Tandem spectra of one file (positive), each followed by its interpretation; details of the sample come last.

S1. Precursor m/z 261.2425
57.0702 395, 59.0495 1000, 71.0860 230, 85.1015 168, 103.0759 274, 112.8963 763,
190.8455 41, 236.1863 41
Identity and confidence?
C15H33O3+; most likely C15H32O3 as [M+H]+. No structure assigned. Likely class: Organooxygen compounds. Confidence 0.97. It comes off at 94 s. CE 35.
Peaks:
  103.0759 = C5H11O2+
  85.1015 = C6H13+
  71.0860 = C5H11+
  59.0495 = C3H7O+
  57.0702 = C4H9+
Chance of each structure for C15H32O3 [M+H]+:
  1-[2-(2-methoxyethoxy)ethoxy]decane, CCCCCCCCCCOCCOCCOC: 0.45
  not listed: 0.55

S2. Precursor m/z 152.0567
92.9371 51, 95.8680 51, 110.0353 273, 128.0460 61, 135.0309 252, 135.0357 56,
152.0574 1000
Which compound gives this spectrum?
Composition C5H6N5O+; not identified further. Likely class: Imidazopyrimidines. Confidence 1.00. It comes off at 294 s. CE 35.
Peaks:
  152.0574 = C5H6N5O+ precursor
  135.0309 = C5H3N4O+
  110.0353 = C4H4N3O+

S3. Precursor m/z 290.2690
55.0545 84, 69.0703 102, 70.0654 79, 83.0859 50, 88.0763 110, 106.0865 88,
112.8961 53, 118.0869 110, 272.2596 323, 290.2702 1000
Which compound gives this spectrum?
C16H36NO3+; most likely C16H35NO3 as [M+H]+. No structure assigned. Likely class: Organonitrogen compounds. Confidence 0.96. It comes off at 145 s. CE 35.
Peaks:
  290.2702 = C16H36NO3+ precursor
  272.2596 = C16H34NO2+
  118.0869 = C5H12NO2+
  106.0865 = C4H12NO2+
  88.0763 = C4H10NO+
  83.0859 = C6H11+
  70.0654 = C4H8N+
  69.0703 = C5H9+
  55.0545 = C4H7+
Chance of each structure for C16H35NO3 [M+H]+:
  1-[bis(2-hydroxyethyl)amino]dodecan-2-ol, CCCCCCCCCCC(O)CN(CCO)CCO: 0.14
  not listed: 0.86

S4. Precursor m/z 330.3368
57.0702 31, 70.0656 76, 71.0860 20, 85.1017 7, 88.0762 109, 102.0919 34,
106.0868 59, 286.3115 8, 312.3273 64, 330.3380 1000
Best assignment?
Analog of Lauryldiethanolamine (CCCCCCCCCCCCN(CCO)CCO); mass difference +56.0626, +C4H8. (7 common, 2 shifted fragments) Formula C20H43NO2, [M+H]+. Likely change: C4H8 more (longer chain). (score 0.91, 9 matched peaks). It comes off at 83 s. CE 35.
Peaks:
  330.3380 = C20H44NO2+ precursor
  312.3273 = C20H42NO+
  286.3115 = C18H40NO+
  106.0868 = C4H12NO2+
  102.0919 = C5H12NO+
  88.0762 = C4H10NO+
  85.1017 = C6H13+
  71.0860 = C5H11+
  70.0656 = C4H8N+
  57.0702 = C4H9+

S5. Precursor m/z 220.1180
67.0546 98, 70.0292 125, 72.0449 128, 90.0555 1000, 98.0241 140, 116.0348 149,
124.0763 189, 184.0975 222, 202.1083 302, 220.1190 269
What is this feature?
Level 2: pantothenic acid | C9H17NO5 | [M+H]+ | C(C)(C)(CO)C(O)C(=O)NCCC(=O)O. Belongs to Organic oxygen compounds / Organooxygen compounds. It comes off at 182 s. CE 35.
Peaks:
  220.1190 = C9H18NO5+ precursor
  202.1083 = C9H16NO4+
  184.0975 = C9H14NO3+
  124.0763 = C7H10NO+
  116.0348 = C4H6NO3+ (*C(=O)NCCC(=O)O)
  98.0241 = C4H4NO2+
  90.0555 = C3H8NO2+
  72.0449 = C3H6NO+
  70.0292 = C3H4NO+
  67.0546 = C5H7+

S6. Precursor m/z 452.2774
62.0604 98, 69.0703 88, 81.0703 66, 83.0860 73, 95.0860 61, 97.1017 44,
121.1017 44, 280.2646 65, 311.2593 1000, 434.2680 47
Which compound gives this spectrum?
Level 3: LPE 16:1 | C21H42NO7P | [M+H]+. It comes off at 83 s. CE 35.
Peaks:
  434.2680 = C21H41NO6P+
  311.2593 = C19H35O3+
  280.2646 = C18H34NO+
  121.1017 = C9H13+
  97.1017 = C7H13+
  95.0860 = C7H11+
  83.0860 = C6H11+
  81.0703 = C6H9+
  69.0703 = C5H9+
  62.0604 = C2H8NO+

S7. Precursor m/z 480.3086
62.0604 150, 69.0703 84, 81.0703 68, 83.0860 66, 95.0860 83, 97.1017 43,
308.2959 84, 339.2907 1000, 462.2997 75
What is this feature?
Fragments are those of a lysophosphatidylethanolamine. Mass fits LPE 18:1, C23H46NO7P, as [M+H]+. It comes off at 83 s. CE 35.
Peaks:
  462.2997 = C23H45NO6P+
  339.2907 = C21H39O3+
  308.2959 = C20H38NO+
  97.1017 = C7H13+
  95.0860 = C7H11+
  83.0860 = C6H11+
  81.0703 = C6H9+
  69.0703 = C5H9+
  62.0604 = C2H8NO+

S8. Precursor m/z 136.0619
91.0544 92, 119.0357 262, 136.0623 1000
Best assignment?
Composition C5H6N5+; not identified further. Confidence 1.00. It comes off at 175 s. CE 35.
Peaks:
  136.0623 = C5H6N5+ precursor
  119.0357 = C5H3N4+

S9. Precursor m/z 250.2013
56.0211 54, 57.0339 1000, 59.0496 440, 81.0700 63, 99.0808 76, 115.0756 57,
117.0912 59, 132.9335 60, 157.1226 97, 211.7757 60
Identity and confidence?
Ion formula probably C12H28NO4+. Confidence 0.67. It comes off at 227 s. CE 35.
Peaks:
  157.1226 = C9H17O2+
  117.0912 = C6H13O2+
  115.0756 = C6H11O2+
  99.0808 = C6H11O+
  81.0700 = C6H9+
  59.0496 = C3H7O+
  57.0339 = C3H5O+

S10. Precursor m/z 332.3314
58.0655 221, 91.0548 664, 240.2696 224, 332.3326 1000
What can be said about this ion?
[M]+ of C23H42N: Benzyl-dimethyl-tetradecylammonium, CCCCCCCCCCCCCC[N+](C)(C)Cc1ccccc1, or an isomer much like it. Likely class: Benzene and substituted derivatives. Confidence 0.97. It comes off at 157 s. CE 35.
Peaks:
  332.3326 = C23H42N+ precursor
  240.2696 = C16H34N+
  91.0548 = C7H7+
  58.0655 = C3H8N+
Chance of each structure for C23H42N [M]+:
  Benzyl-dimethyl-tetradecylammonium, CCCCCCCCCCCCCC[N+](C)(C)Cc1ccccc1: 0.97
  not listed: 0.03

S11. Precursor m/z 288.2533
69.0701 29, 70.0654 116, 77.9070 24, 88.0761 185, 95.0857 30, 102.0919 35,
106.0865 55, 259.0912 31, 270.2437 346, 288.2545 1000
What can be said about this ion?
Composition C16H34NO3+; not identified further. Confidence 1.00. It comes off at 131 s. CE 35.
Peaks:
  288.2545 = C16H34NO3+ precursor
  270.2437 = C16H32NO2+
  106.0865 = C4H12NO2+
  102.0919 = C5H12NO+
  95.0857 = C7H11+
  88.0761 = C4H10NO+
  70.0654 = C4H8N+
  69.0701 = C5H9+

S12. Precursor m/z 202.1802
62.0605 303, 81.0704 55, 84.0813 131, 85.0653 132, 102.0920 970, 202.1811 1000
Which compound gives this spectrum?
[M+H]+ of 4-Hydroxy-1-(2-hydroxyethyl)-2,2,6,6-tetramethylpiperidine (C11H23NO2); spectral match. CC1(C)CC(O)CC(C)(C)N1CCO Regioisomers cannot be ruled out by MS2. It comes off at 215 s. CE 35.
Peaks:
  202.1811 = C11H24NO2+ precursor
  102.0920 = C5H12NO+
  85.0653 = C5H9O+
  84.0813 = C5H10N+ tetrahydropyridinium (piperidine type)
  81.0704 = C6H9+
  62.0605 = C2H8NO+

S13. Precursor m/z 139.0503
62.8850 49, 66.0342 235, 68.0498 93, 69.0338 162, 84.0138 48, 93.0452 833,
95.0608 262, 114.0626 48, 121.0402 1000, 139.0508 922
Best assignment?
Level 2: Urocanic acid | C6H6N2O2 | [M+H]+ | O=C(O)C=Cc1cnc[nH]1. Compound class: Organoheterocyclic compounds > Azoles. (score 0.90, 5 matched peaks). It comes off at 247 s. CE 35.
Peaks:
  139.0508 = C6H7N2O2+ precursor
  121.0402 = C6H5N2O+
  95.0608 = C5H7N2+
  93.0452 = C5H5N2+
  68.0498 = C4H6N+
  66.0342 = C4H4N+

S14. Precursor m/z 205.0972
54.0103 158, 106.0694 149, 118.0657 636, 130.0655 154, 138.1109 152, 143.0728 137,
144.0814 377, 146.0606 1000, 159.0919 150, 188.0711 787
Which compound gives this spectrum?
[M+H]+ of C11H12N2O2. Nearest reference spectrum Tryptophan, NC(Cc1c[nH]c2ccccc12)C(=O)O; the fit is partial, so an isomer is as likely. The isomer O=C(O)CNCc1c[nH]c2ccccc12 fits about as well. Class: Indoles and derivatives. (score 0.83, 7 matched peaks). It comes off at 288 s. CE 35.
Peaks:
  188.0711 = C11H10NO2+
  159.0919 = C10H11N2+
  146.0606 = C9H8NO+
  144.0814 = C10H10N+
  143.0728 = C10H9N+•
  130.0655 = C9H8N+
  118.0657 = C8H8N+

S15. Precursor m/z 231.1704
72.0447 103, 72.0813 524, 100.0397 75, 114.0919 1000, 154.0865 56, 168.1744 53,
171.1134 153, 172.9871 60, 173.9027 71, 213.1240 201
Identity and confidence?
C11H23N2O3+; most likely C11H22N2O3 as [M+H]+. No structure assigned. Likely class: Carboxylic acids and derivatives. Confidence 0.94. It comes off at 184 s. CE 35.
Peaks:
  171.1134 = C8H15N2O2+
  154.0865 = C8H12NO2+
  114.0919 = C6H12NO+
  100.0397 = C4H6NO2+
  72.0813 = C4H10N+
  72.0447 = C3H6NO+

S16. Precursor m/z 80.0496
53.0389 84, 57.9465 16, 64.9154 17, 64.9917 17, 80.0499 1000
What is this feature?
Composition C5H6N+; not identified further. May be an in-source fragment. Confidence 1.00. It comes off at 133 s. CE 35.
Peaks:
  80.0499 = C5H6N+ precursor
  53.0389 = C4H5+

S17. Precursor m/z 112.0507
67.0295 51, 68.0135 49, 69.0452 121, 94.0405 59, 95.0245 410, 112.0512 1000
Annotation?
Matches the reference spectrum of Cytosine. Formula C4H5N3O, ion [M+H]+, structure N=c1ccnc(O)[nH]1. (Organoheterocyclic compounds > Diazines). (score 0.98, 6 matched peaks). It comes off at 187 s. CE 35.
Peaks:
  112.0512 = C4H6N3O+ precursor
  95.0245 = C4H3N2O+
  94.0405 = C4H4N3+
  69.0452 = C3H5N2+
  68.0135 = C3H2NO+
  67.0295 = C3H3N2+

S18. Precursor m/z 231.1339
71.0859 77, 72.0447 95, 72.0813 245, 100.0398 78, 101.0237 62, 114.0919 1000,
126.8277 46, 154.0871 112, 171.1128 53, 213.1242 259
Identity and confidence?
C10H19N2O4+; most likely C10H18N2O4 as [M+H]+. No structure assigned. Confidence 0.97. It comes off at 188 s. CE 35.
Peaks:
  213.1242 = C10H17N2O3+
  171.1128 = C8H15N2O2+
  154.0871 = C8H12NO2+
  114.0919 = C6H12NO+
  101.0237 = C4H5O3+
  100.0398 = C4H6NO2+
  72.0813 = C4H10N+
  72.0447 = C3H6NO+
  71.0859 = C5H11+
Chance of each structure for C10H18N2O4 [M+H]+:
  CC(=O)NCCCCNC(=O)CCC(=O)O (in silico): 0.20
  not listed: 0.80

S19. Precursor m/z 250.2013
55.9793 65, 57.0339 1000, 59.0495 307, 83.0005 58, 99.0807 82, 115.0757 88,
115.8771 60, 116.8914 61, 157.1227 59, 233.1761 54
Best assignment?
Ion formula probably C12H28NO4+. Confidence 0.67. It comes off at 248 s. CE 35.
Peaks:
  233.1761 = C12H25O4+
  157.1227 = C9H17O2+
  115.0757 = C6H11O2+
  99.0807 = C6H11O+
  59.0495 = C3H7O+
  57.0339 = C3H5O+
Chance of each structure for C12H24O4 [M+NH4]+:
  C=CCOCC(C)OCC(C)OCC(C)O: 0.31
  2-[2-(2-prop-2-enoxypropoxy)propoxy]propan-1-ol, C=CCOC(C)COC(C)COC(C)CO: 0.05
  not listed: 0.64

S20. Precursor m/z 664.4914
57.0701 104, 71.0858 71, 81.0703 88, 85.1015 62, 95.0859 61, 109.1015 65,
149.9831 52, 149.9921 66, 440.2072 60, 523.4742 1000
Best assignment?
Lipid: PE 30:0 (C35H70NO8P, [M+H]+). It comes off at 102 s. CE 35.
Peaks:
  523.4742 = C33H63O4+
  109.1015 = C8H13+
  95.0859 = C7H11+
  85.1015 = C6H13+
  81.0703 = C6H9+
  71.0858 = C5H11+
  57.0701 = C4H9+

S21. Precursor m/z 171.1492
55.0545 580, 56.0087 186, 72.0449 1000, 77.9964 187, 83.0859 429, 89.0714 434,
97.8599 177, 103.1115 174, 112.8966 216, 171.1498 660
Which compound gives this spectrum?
C9H19N2O+; most likely C9H18N2O as [M+H]+. No structure assigned. Confidence 0.95. It comes off at 266 s. CE 35.
Peaks:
  171.1498 = C9H19N2O+ precursor
  103.1115 = C6H15O+
  89.0714 = C3H9N2O+
  83.0859 = C6H11+
  72.0449 = C3H6NO+
  55.0545 = C4H7+
Chance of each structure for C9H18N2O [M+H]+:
  3-Cyclohexyl-1,1-dimethylurea, CN(C)C(=O)NC1CCCCC1: 0.25
  not listed: 0.75

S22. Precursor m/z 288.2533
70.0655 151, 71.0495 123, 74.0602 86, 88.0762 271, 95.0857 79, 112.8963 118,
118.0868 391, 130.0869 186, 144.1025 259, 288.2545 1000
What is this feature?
C16H34NO3+; most likely C16H33NO3 as [M+H]+. No structure assigned. Confidence 0.89. It comes off at 194 s. CE 35.
Peaks:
  288.2545 = C16H34NO3+ precursor
  144.1025 = C7H14NO2+
  130.0869 = C6H12NO2+
  118.0868 = C5H12NO2+
  95.0857 = C7H11+
  88.0762 = C4H10NO+
  74.0602 = C3H8NO+
  71.0495 = C4H7O+
  70.0655 = C4H8N+

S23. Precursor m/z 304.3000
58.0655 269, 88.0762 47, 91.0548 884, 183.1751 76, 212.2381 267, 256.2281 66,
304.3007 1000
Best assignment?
[M]+ of C21H38N: Benzododecinium, CCCCCCCCCCCC[N+](C)(C)Cc1ccccc1, or an isomer much like it. Likely class: Benzene and substituted derivatives. Confidence 0.96. It comes off at 83 s. CE 35.
Peaks:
  304.3007 = C21H38N+ precursor
  212.2381 = C14H30N+
  91.0548 = C7H7+
  58.0655 = C3H8N+
Chance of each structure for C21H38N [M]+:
  Benzododecinium, CCCCCCCCCCCC[N+](C)(C)Cc1ccccc1: 0.96
  not listed: 0.04

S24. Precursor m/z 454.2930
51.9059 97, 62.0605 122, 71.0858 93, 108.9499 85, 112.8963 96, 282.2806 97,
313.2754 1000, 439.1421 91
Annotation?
lysophosphatidylethanolamine; LPE 16:0; C21H44NO7P; [M+H]+. It comes off at 128 s. CE 35.
Peaks:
  313.2754 = C19H37O3+
  282.2806 = C18H36NO+
  71.0858 = C5H11+
  62.0605 = C2H8NO+

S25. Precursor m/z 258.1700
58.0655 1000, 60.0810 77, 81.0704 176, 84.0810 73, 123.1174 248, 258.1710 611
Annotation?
Composition C13H24NO4+; not identified further. Confidence 1.00. It comes off at 182 s. CE 35.
Peaks:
  258.1710 = C13H24NO4+ precursor
  123.1174 = C9H15+
  84.0810 = C5H10N+
  81.0704 = C6H9+
  60.0810 = C3H10N+
  58.0655 = C3H8N+

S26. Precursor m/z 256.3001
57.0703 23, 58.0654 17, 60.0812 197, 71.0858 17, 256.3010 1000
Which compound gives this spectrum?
[M]+ of C17H38N. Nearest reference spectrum Trimethyltetradecylammonium, CCCCCCCCCCCCCC[N+](C)(C)C; the fit is partial, so an isomer is as likely. The spectrum does not place double bonds or branches. (Organonitrogen compounds). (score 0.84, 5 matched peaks). It comes off at 183 s. CE 35.
Peaks:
  256.3010 = C17H38N+ precursor
  71.0858 = C5H11+
  60.0812 = C3H10N+
  58.0654 = C3H8N+
  57.0703 = C4H9+

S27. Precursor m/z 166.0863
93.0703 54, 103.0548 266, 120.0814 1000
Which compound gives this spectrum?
Neutral formula C9H11NO2 ([M+H]+); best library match Phenylalanine, SMILES O=C(O)C(N)Cc1ccccc1. Class: Organic acids and derivatives > Carboxylic acids and derivatives. It comes off at 281 s. CE 35.
Peaks:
  120.0814 = C8H10N+
  103.0548 = C8H7+
  93.0703 = C7H9+

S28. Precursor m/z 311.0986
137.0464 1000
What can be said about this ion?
Ion formula probably C12H15N4O6+. Confidence 0.83. It comes off at 110 s. CE 35.
Peaks:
  137.0464 = C5H5N4O+
Chance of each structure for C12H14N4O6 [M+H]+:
  CC(=O)OCC1OC(n2cnc3c(=O)[nH]cnc32)C(O)C1O: 0.08
  O=C(O)CCC1OC(n2cnc3c(=O)[nH]cnc32)C(O)C1O: 0.06
  not listed: 0.86

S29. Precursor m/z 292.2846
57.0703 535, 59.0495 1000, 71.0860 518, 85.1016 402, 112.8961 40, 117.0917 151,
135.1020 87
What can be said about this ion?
C16H38NO3+; most likely C16H34O3 as [M+NH4]+. No structure assigned. Confidence 0.95. It comes off at 93 s. CE 35.
Peaks:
  135.1020 = C6H15O3+
  117.0917 = C6H13O2+
  85.1016 = C6H13+
  71.0860 = C5H11+
  59.0495 = C3H7O+
  57.0703 = C4H9+

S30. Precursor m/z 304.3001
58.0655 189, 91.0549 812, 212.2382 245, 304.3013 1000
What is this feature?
[M]+ of C21H38N: Benzododecinium, CCCCCCCCCCCC[N+](C)(C)Cc1ccccc1, or an isomer much like it. Likely class: Benzene and substituted derivatives. Confidence 0.97. It comes off at 164 s. CE 35.
Peaks:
  304.3013 = C21H38N+ precursor
  212.2382 = C14H30N+
  91.0549 = C7H7+
  58.0655 = C3H8N+
Chance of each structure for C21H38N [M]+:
  Benzododecinium, CCCCCCCCCCCC[N+](C)(C)Cc1ccccc1: 0.97
  not listed: 0.03

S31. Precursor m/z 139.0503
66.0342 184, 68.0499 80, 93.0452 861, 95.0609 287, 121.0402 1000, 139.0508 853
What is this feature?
Urocanic acid, C6H6N2O2, [M+H]+, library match (level 2). SMILES O=C(O)C=Cc1cnc[nH]1. Compound class: Azoles. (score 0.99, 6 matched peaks). It comes off at 185 s. CE 35.
Peaks:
  139.0508 = C6H7N2O2+ precursor
  121.0402 = C6H5N2O+
  95.0609 = C5H7N2+
  93.0452 = C5H5N2+
  68.0499 = C4H6N+
  66.0342 = C4H4N+

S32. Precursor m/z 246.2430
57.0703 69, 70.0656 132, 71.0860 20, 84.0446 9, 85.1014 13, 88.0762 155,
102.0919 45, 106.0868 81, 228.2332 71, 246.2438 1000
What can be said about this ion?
Composition C14H32NO2+; not identified further. Confidence 1.00. It comes off at 117 s. CE 35.
Peaks:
  246.2438 = C14H32NO2+ precursor
  228.2332 = C14H30NO+
  85.1014 = C6H13+
  71.0860 = C5H11+
  57.0703 = C4H9+

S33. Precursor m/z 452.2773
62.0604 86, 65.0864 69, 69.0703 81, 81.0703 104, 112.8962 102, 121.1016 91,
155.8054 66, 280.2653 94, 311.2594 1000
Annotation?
Level 3: LPE 16:1 | C21H42NO7P | [M+H]+. It comes off at 130 s. CE 35.
Peaks:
  311.2594 = C19H35O3+
  280.2653 = C18H34NO+
  121.1016 = C9H13+
  81.0703 = C6H9+
  69.0703 = C5H9+
  62.0604 = C2H8NO+

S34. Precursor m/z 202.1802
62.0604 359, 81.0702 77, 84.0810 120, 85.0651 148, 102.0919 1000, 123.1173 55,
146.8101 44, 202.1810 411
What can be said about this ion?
4-Hydroxy-1-(2-hydroxyethyl)-2,2,6,6-tetramethylpiperidine, C11H23NO2, [M+H]+, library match (level 2). SMILES CC1(C)CC(O)CC(C)(C)N1CCO. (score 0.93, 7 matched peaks). It comes off at 285 s. CE 35.
Peaks:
  202.1810 = C11H24NO2+ precursor
  123.1173 = C9H15+
  102.0919 = C5H12NO+
  85.0651 = C5H9O+
  84.0810 = C5H10N+ tetrahydropyridinium (piperidine type)
  81.0702 = C6H9+
  62.0604 = C2H8NO+

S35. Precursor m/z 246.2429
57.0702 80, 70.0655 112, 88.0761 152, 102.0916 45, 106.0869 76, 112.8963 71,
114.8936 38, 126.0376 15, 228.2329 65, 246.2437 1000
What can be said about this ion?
Composition C14H32NO2+; not identified further. Confidence 1.00. It comes off at 85 s. CE 35.
Peaks:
  246.2437 = C14H32NO2+ precursor
  228.2329 = C14H30NO+
  57.0702 = C4H9+

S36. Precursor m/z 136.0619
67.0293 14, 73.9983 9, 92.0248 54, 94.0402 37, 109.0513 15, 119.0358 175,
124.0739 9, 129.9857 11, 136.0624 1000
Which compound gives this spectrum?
Composition C5H6N5+; not identified further. Likely class: Imidazopyrimidines. Confidence 1.00. It comes off at 144 s. CE 35.
Peaks:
  136.0624 = C5H6N5+ precursor
  119.0358 = C5H3N4+
  109.0513 = C4H5N4+
  94.0402 = C4H4N3+
  92.0248 = C4H2N3+
  67.0293 = C3H3N2+

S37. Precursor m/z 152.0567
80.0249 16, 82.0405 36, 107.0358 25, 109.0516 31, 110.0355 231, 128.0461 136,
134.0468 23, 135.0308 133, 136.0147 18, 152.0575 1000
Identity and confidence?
guanine, C5H5N5O, [M+H]+, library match (level 2). SMILES c1nc2nc(N)[nH]c(=O)c2[nH]1 Regioisomers cannot be ruled out by MS2. (Imidazopyrimidines). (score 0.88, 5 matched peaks). It comes off at 233 s. CE 35.
Peaks:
  152.0575 = C5H6N5O+ precursor
  135.0308 = C5H3N4O+
  134.0468 = C5H4N5+
  110.0355 = C4H4N3O+
  109.0516 = C4H5N4+

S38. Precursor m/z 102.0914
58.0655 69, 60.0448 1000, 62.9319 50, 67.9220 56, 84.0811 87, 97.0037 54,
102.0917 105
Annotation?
Composition C5H12NO+; not identified further. May be an in-source fragment. Confidence 1.00. It comes off at 211 s. CE 35.
Peaks:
  102.0917 = C5H12NO+ precursor
  84.0811 = C5H10N+
  60.0448 = C2H6NO+
  58.0655 = C3H8N+

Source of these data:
Sample origin: Vibrio cholerae
MS platform: Thermo Fusion Orbitrap
Study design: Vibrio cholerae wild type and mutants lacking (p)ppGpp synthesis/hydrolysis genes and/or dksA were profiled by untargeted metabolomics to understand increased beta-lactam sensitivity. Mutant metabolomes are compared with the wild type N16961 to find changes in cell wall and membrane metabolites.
Material: bacterial cells
Strain: N16961 background
Method: hilic pos
Sample: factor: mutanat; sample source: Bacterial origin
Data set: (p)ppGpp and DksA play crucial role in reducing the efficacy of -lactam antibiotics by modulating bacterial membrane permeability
